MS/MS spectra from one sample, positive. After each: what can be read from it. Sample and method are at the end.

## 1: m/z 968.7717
695.5005 9
623.5047 100 C41H67O4+
313.2772 18 C22H35N+•
239.2382 8 C16H31O+
213.1648 10 C16H21+
201.1638 12 C15H21+
199.1493 10 C15H19+
173.1332 11 C13H17+
171.1168 14 C13H15+
169.1012 8 C13H13+
159.1170 12 C12H15+
157.1009 9 C12H13+
147.1167 10 C11H15+
145.1014 23 C11H13+
143.0856 8 C11H11+
135.1164 13 C10H15+
133.1010 13 C10H13+
131.0857 27 C10H11+
129.0695 9 C10H9+
121.1011 12 C9H13+
119.0858 24 C9H11+
117.0702 21 C9H9+
109.1014 20 C8H13+
107.0858 19 C8H11+
105.0698 19 C8H9+
95.0855 31 C7H11+
93.0699 29 C7H9+
91.0544 35 C7H7+
-> C63H98O6, seen as [M+NH4]+: TG 60:12. RT = 1605 s

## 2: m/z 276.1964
276.1972 41 C17H26NO2+ (precursor)
259.1691 2
234.1861 100 C15H24NO+ (C2H2O lost)
233.1909 10 C16H25O+ (HNCO lost)
220.1343 15 C13H18NO2+ (C4H8 lost)
177.1282 13 C12H17O+ (C5H9NO lost)
171.1205 4
164.0717 2
163.1131 5 C11H15O+
107.0493 1
-> Ion formula C17H26NO2+; adduct and structure open. Confidence 0.99. RT = 1603 s

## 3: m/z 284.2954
267.2690 100 C18H35O+ (NH3 lost)
266.1657 34
249.2675 40
248.2594 8
242.2010 13
238.2101 4
231.2240 3
228.2244 5
227.2382 4
225.2467 8
224.0915 7
221.2454 3
213.1989 5
212.2098 4
210.1602 4
208.0820 4
200.2315 5
193.9979 6
182.1496 5
181.1913 9
171.1453 7
168.9970 3
165.1682 5
158.1534 4
136.1346 3
124.1075 5
123.0524 3
116.0510 4
-> Ion formula C18H38NO+; adduct and structure open. Confidence 0.99. RT = 1570 s

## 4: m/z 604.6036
604.6050 2 C40H78NO2+ (precursor)
586.5935 2
340.3584 3
282.2799 23 C18H36NO+
264.3110 1
264.2692 100 C18H34N+
252.2694 13 C17H34N+
236.2380 2
-> Ion formula C40H78NO2+; adduct and structure open. Confidence 1.00. RT = 1487 s

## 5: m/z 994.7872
695.5025 18
649.5209 100 C43H69O4+
339.2904 12 C21H39O3+
293.2280 15 C22H29+
265.2542 24 C18H33O+
201.1654 15
171.1185 14
169.1022 12 C13H13+
161.1333 17 C12H17+
159.1181 14 C12H15+
157.1023 13 C12H13+
149.1334 13 C11H17+
147.1178 10 C11H15+
145.1020 22 C11H13+
143.0863 20 C11H11+
135.1176 25 C10H15+
133.1017 19 C10H13+
131.0859 36 C10H11+
129.0704 14 C10H9+
121.1015 38 C9H13+
119.0859 46 C9H11+
117.0701 28 C9H9+
109.1018 26 C8H13+
107.0859 14 C8H11+
105.0705 24 C8H9+
95.0858 40 C7H11+
93.0700 33 C7H9+
91.0545 38 C7H7+
-> triacylglycerol; TG 62:13; C65H100O6; [M+NH4]+. Sum composition; the individual chains are not resolved. RT = 1604 s

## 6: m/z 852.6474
774.8075 3
711.6295 100 C47H83O4+
703.9411 3
673.8371 3
554.4119 3
547.4683 5
479.4091 5 C30H55O4+
425.3994 80 C27H53O3+
361.2759 6 C23H37O3+
332.2031 3
330.2812 5
301.3029 3
203.1799 17 C15H23+
201.1654 3
184.0737 14 C5H15NO4P+
147.1178 6 C11H15+
137.1342 3
135.1167 3
133.1018 5 C10H13+
123.1172 3
119.0857 10 C9H11+
117.0705 3
109.1016 6 C8H13+
107.0860 3
105.0705 6 C8H9+
98.0749 3
95.0856 13 C7H11+
91.0546 5 C7H7+
-> Ion formula C49H91NO8P+; adduct and structure open. Confidence 0.99. RT = 1480 s

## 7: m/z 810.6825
648.6301 3
632.6354 6 C42H82NO2+
630.6199 13 C42H80NO2+
618.6199 3
384.3846 3
366.3738 2
282.2799 10 C18H36NO+
266.2849 2
264.2692 100 C18H34N+
252.2693 21 C17H34N+
247.2428 1
135.1172 1
121.1014 1
95.0857 1
-> Level 3: HexCer 18:1;O2/24:1 | C48H91NO8 | [M+H]+. RT = 1469 s

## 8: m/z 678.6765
678.6823 2 C44H88NO3+ (precursor)
660.7633 2
660.6677 100 C44H86NO2+ (H2O lost)
642.6560 8 C44H84NO+ (2 H2O lost)
394.4054 2
377.3827 2
366.3732 1
330.3377 2
312.3275 9 C20H42NO+
302.3067 7 C18H40NO2+
294.3164 3
284.2958 26 C18H38NO+
266.2852 13 C18H36N+
254.2853 1
131.0855 1
123.1164 1
109.1010 2
97.1010 1
95.0857 3
-> Likely formula C44H87NO3 ([M+H]+, ion C44H88NO3+). Confidence 0.99. RT = 1546 s

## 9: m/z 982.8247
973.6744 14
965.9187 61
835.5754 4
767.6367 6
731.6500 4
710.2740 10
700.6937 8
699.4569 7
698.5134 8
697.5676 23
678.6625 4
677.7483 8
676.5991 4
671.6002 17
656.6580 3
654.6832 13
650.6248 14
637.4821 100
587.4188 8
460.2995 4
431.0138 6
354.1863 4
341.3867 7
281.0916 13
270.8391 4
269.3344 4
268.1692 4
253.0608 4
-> Unassigned. RT = 1683 s

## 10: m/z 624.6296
606.6203 100 C40H80NO2+ (H2O lost)
588.6102 7 C40H78NO+ (2 H2O lost)
340.3585 17 C22H46NO+
302.3065 10 C18H40NO2+
284.2958 38 C18H38NO+
266.2852 19 C18H36N+
254.2842 1 C17H36N+
123.1171 1 C9H15+
109.1015 2 C8H13+
97.1013 1 C7H13+
95.0857 2 C7H11+
-> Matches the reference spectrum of Cer 40:0;O2: C40H81NO3, ion [M+H]+. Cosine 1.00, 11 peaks. RT = 1501 s

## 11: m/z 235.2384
225.2153 1
220.9113 2
218.0670 1
214.1692 1
212.1962 1
208.7656 1
195.0746 1
179.1071 3
132.1386 8 C7H18NO+
118.1228 100 C6H16NO+
-> Ion formula C12H31N2O2+; adduct and structure open. Confidence 0.97. RT = 1564 s

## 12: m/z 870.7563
854.6694 1
853.7239 60
835.7639 4
755.6360 1
625.5491 12
603.5875 8 C44H75+
601.5504 4
599.5052 14 C39H67O4+
598.1694 1
597.4841 15
577.5723 1
573.5081 2
571.5692 4
569.5341 1
551.4945 2
550.4303 2
549.4749 100 C34H63NO4+•
547.5349 2
523.4343 12
359.3222 1
313.3132 3
287.1637 9
285.2468 2
269.3116 3
-> Ion formula C55H100NO6+; adduct and structure open. Confidence 1.00. RT = 1641 s

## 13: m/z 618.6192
618.6219 3 C41H80NO2+ (precursor)
600.6098 2
354.3747 2
296.2956 1
282.2803 21 C18H36NO+
278.2854 7 C19H36N+
268.2645 5 C17H34NO+
264.2696 100 C18H34N+
264.2278 1
252.2696 12 C17H34N+
250.2540 24 C17H32N+
238.2539 4
-> Level 3: Cer 18:1;O2/23:0 | C41H81NO3 | [M+H-H2O]+. Double-bond positions are not determined. RT = 1512 s

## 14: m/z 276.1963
276.1968 42 C17H26NO2+ (precursor)
259.1697 1
234.1858 100 C15H24NO+ (C2H2O lost)
233.1905 12 C16H25O+ (HNCO lost)
220.1336 15 C13H18NO2+ (C4H8 lost)
177.1279 13 C12H17O+ (C5H9NO lost)
171.1206 4
164.0708 2
163.1129 4 C11H15O+
161.0957 1
-> Ion formula C17H26NO2+; adduct and structure open. Confidence 0.99. RT = 1571 s

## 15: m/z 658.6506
658.6517 3 C44H84NO2+ (precursor)
640.6400 3
310.3116 2
292.3008 12 C20H38N+
282.2800 21 C18H36NO+
280.3011 1
264.2693 100 C18H34N+
264.2281 1
252.2694 12 C17H34N+
-> [M+H-H2O]+ of Cer 18:1;O2/26:1, C44H85NO3 (rule-based lipid annotation). RT = 1530 s

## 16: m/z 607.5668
607.5673 100 C39H75O4+ (precursor)
267.2691 17 C18H35O+
249.2585 4 C18H33+
193.1957 1
179.1797 1 C13H23+
165.1642 1 C12H21+
151.1486 3 C11H19+
137.1329 6 C10H17+
127.1486 1
125.1328 2 C9H17+
123.1171 12 C9H15+
113.1328 1
111.1170 10 C8H15+
109.1014 19 C8H13+
99.1170 1 C7H15+
99.0805 1
97.1013 16 C7H13+
95.0857 26 C7H11+
-> Ion formula C39H75O4+; adduct and structure open. Confidence 1.00. RT = 1517 s

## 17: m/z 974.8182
957.8159 100 C63H107NO5+•
939.9021 7
703.7504 2
701.6254 4 C49H81O2+
677.6193 8
675.5903 22
673.7269 3
672.6642 2
655.8690 2
653.6800 16 C43H89O3+
652.6956 10
651.5566 17 C40H75O6+
650.9205 2
649.6153 4
629.5554 22 C44H71NO+•
628.5497 21
627.5953 27 C39H79O5+
625.5861 10
623.6930 2
603.6224 2
601.5891 24
600.9152 2
599.5999 4
533.5239 2
342.3525 4
341.3408 7
339.1897 4
313.3792 2
-> Ion formula C63H108NO6+; adduct and structure open. Class: Glycerolipids. Confidence 0.91. RT = 1649 s

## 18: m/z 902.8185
885.7306 50
867.7979 11
657.6852 2
631.6210 7
629.5704 35
605.5490 40
604.5858 1
603.5396 100
601.5423 72 C36H73O6+
579.5429 23
577.4976 22
575.4924 6
551.5217 3
345.2382 2
341.3477 1
339.4088 2
313.2405 2
289.2809 3
271.2871 1
-> Level 3: TG 54:3 | C57H104O6 | [M+NH4]+. Only the total of carbons and double bonds is known. RT = 1710 s

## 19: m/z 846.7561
829.7536 57 C53H99NO5+•
828.8620 5
811.7734 14
603.6168 6
601.5308 22
577.5361 14
575.5255 100 C34H71O6+
573.4964 61
551.5601 2
549.5358 55
547.5576 34
545.5813 3
523.4486 15
521.3422 3
345.3607 1
313.2055 2
289.1517 3
261.0721 1
-> Ion formula C53H100NO6+; adduct and structure open. Confidence 1.00. RT = 1652 s

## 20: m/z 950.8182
933.8701 71
915.7448 6
835.6855 1
679.5579 1
677.6776 10
653.6922 2
651.5443 27 C39H73NO6+•
649.5357 11
631.6612 4
629.5909 14 C45H75N+•
627.6650 5
625.6623 2
605.5854 25
604.2188 4
603.5142 100 C42H67O2+
601.6062 2
599.6273 1
577.5392 20
575.4840 3
529.4066 1
341.2935 3
339.3533 4
321.2634 1
313.2237 5
311.2516 1
295.1524 3
285.2235 1
-> Ion formula C61H108NO6+; adduct and structure open. Confidence 0.94. RT = 1678 s

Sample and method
Organism: Homo sapiens
Acquired on: LTQ Orbitrap Velos
Treatment: SARS-CoV-2 infection (USA-WA1/2020)
Material: cells
Strain: HEK293T-ACE2
Title: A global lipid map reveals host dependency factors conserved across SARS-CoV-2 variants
